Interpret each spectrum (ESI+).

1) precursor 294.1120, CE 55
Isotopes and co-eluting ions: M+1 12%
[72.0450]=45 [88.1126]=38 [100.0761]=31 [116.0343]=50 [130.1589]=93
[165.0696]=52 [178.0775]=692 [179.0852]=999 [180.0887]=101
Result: Ion formula probably C18H16NO3+. Class: Fluorenes. Estimated probability 0.52. Elutes at 8.6 min.
Peaks: 179.0852 C14H11+ (loss of C4H5NO3) | 178.0775 C14H10+• | 165.0696 C13H9+ (loss of C5H7NO3) | 116.0343 C4H6NO3+ (loss of C14H10) | 72.0450 C3H6NO+

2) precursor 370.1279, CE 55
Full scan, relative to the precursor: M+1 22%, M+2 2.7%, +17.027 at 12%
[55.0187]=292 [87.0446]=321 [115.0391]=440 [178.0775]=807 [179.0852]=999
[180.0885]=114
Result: Ion formula probably C20H20NO6+. Class: Fluorenes. Another ion of the same compound would help confirm this. Estimated probability 0.89. Elutes at 8.6 min.
Peaks: 179.0852 C14H11+ (loss of C6H9NO6) | 178.0775 C14H10+• | 115.0391 C5H7O3+ | 87.0446 C4H7O2+ | 55.0187 C3H3O+

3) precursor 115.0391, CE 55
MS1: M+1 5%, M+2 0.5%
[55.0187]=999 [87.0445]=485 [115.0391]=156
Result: Ion formula C5H7O3+; adduct and structure open. Possibly formed in the source. Estimated probability 0.98. Elutes at 8.6 min.
Peaks: 115.0391 C5H7O3+ (precursor) | 87.0445 C4H7O2+ (loss of CO) | 55.0187 C3H3O+ (loss of C2H4O2)

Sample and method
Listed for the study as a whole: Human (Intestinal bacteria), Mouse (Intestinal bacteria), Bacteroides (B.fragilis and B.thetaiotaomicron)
Acquired on: Thermo Q-Exactive HF
Sample: treatment: 13C-labelled inulin tracer; time: 24 h; material: culture medium supernatant; method: Fmoc-derivatization-LC-HRMS
Study: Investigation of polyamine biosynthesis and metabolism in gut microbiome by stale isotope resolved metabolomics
